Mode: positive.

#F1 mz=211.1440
major (above 40% of base peak)	152.0706 [C8H10NO2+]
moderate (10-40%)	134.0601 [C8H8NO+]	140.0706 [C7H10NO2+]	211.1426 [C11H19N2O2+ (precursor)]
minor (below 10%)	70.0658 [C4H8N+]	86.0970 [C5H12N+]	151.0866 [C8H11N2O+]
Which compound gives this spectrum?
Composition C11H19N2O2+; not identified further. Class: Carboxylic acids and derivatives. Observed at 2.6 min.

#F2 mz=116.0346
major (above 40% of base peak)	70.0658	99.0081 [C4H3O3+]	116.0345 [C4H6NO3+ (precursor)]
moderate (10-40%)	70.0295 [C3H4NO+]	71.0135 [C3H3O2+]	93.0372	98.0241 [C4H4NO2+]
minor (below 10%)	74.9382	86.0041	92.9486
What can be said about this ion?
Likely formula C4H5NO3 ([M+H]+, ion C4H6NO3+). Observed at 2.6 min.
Possible structures for C4H5NO3 [M+H]+ (probability): Maleamic acid, NC(=O)C=CC(=O)O, p=35%; 1H-pyrrole-2,3,5-triol, Oc1cc(O)c(O)[nH]1, p=4%; 4-hydroxy-2-oxobut-3-enamide, NC(=O)C(=O)C=CO, p=4%; none of these, p=57%

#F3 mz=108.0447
major (above 40% of base peak)	80.0501 [C5H6N+]	108.0447 [C6H6NO+ (precursor)]
minor (below 10%)	81.0341 [C5H5O+]	86.0041	95.0094	96.0448
Best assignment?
Tentative composition C6H6NO+. Observed at 1.9 min.

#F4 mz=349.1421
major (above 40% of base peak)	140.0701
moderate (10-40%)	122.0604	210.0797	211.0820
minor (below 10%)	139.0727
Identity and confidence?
Unassigned. Observed at 1.3 min.

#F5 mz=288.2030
major (above 40% of base peak)	70.0659 [C4H8N+]	209.9645	288.2032 [C12H26N5O3+ (precursor)]
moderate (10-40%)	112.0873 [C5H10N3+]	116.0710 [C5H10NO2+]	150.9512	150.9688	175.1191 [C6H15N4O2+]	179.9539	271.1769 [C12H23N4O3+]
What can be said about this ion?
Likely formula C12H25N5O3 ([M+H]+, ion C12H26N5O3+). Class: Carboxylic acids and derivatives. Observed at 1.8 min.

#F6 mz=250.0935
major (above 40% of base peak)	232.0829 [C10H10N5O2+]	250.0931 [C10H12N5O3+ (precursor)]
moderate (10-40%)	148.0618 [C6H6N5+]	186.0775 [C9H8N5+]
minor (below 10%)	176.0931 [C8H10N5+]	204.0880 [C9H10N5O+]
What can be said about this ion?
Likely formula C10H11N5O3 ([M+H]+, ion C10H12N5O3+). Observed at 2.7 min.
Possible structures for C10H11N5O3 [M+H]+ (probability): O=C(O)C(=CCNc1ncnc2nc[nH]c12)CO (in silico), p=8%; 8,5'-Cyclo-2'-deoxyadenosine, Nc1ncnc2c1nc1n2C2CC(O)C(O2)C1O, p=6%; none of these, p=86%

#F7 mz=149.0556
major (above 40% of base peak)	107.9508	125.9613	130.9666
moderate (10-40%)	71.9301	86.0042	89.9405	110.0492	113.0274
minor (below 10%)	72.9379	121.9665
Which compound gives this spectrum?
Unknown. Observed at 2.3 min.

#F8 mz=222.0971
major (above 40% of base peak)	90.0555 [C3H8NO2+]	116.0709 [C5H10NO2+]	144.0657 [C6H10NO3+]	162.0762 [C6H12NO4+]	176.0920 [C7H14NO4+]	204.0869 [C8H14NO5+]	222.0970 [C8H16NO6+ (precursor)]
moderate (10-40%)	86.0607 [C4H8NO+]	98.0605 [C5H8NO+]	126.0553 [C6H8NO2+]
What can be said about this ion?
Likely formula C8H15NO6 ([M+H]+, ion C8H16NO6+). Class: Carboxylic acids and derivatives. Observed at 1.6 min.

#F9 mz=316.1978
major (above 40% of base peak)	118.0866 [C5H12NO2+]	181.1085 [C8H13N4O+]
moderate (10-40%)	139.0978 [C6H11N4+]	199.1191 [C8H15N4O2+]
Best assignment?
Best formula C13H25N5O4 as [M+H]+; not identified further. Observed at 1.2 min.

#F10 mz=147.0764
major (above 40% of base peak)	86.0607 [C4H8NO+]	123.9647	129.0661 [C5H9N2O2+]
moderate (10-40%)	84.0450 [C4H6NO+]	104.0711 [C4H10NO2+]	106.0404	130.0500 [C5H8NO3+]
minor (below 10%)	87.0195 [C2H3N2O2+]	106.0104	112.0396 [C5H6NO2+]
Which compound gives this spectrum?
Likely formula C5H10N2O3 ([M+H]+, ion C5H11N2O3+). Observed at 2.4 min.
Possible structures for C5H10N2O3 [M+H]+ (probability): beta-Ureidoisobutyric acid, CC(CNC(N)=O)C(=O)O, p=17%; 5,6-dihydroxy-1,3-diazepan-2-one, O=C1NCC(O)C(O)CN1, p=6%; none of these, p=77%

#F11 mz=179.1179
major (above 40% of base peak)	179.1179 [C10H15N2O+ (precursor)]
moderate (10-40%)	161.1074 [C10H13N2+]
minor (below 10%)	109.0764 [C6H9N2+]	134.0966 [C9H12N+]	134.9562	137.1073 [C8H13N2+]	147.0438	150.9512	161.0712	168.9612
Identity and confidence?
Composition C10H15N2O+; not identified further. Observed at 2.6 min.

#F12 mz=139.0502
major (above 40% of base peak)	109.0151 [C5H3NO2+•]	121.0398 [C6H5N2O+]	139.0501 [C6H7N2O2+ (precursor)]
moderate (10-40%)	93.0452 [C5H5N2+]	95.0608 [C5H7N2+]	108.0168	116.0055	118.0018
minor (below 10%)	86.0041	101.0057
Which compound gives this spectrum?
Likely formula C6H6N2O2 ([M+H]+, ion C6H7N2O2+). Observed at 1.4 min.
Possible structures for C6H6N2O2 [M+H]+ (probability): Urocanic acid, O=C(O)C=Cc1cnc[nH]1, p=25%; 2-aminonicotinic acid, Nc1ncccc1C(=O)O, p=18%; 4-aminonicotinic acid, Nc1ccncc1C(=O)O, p=7%; none of these, p=50%

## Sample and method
Organism or sample type: Streptomyces scabies
Acquired on: Q Exactive
Extract: methanol
Genotype: knockout
Medium: YMS
Dataset: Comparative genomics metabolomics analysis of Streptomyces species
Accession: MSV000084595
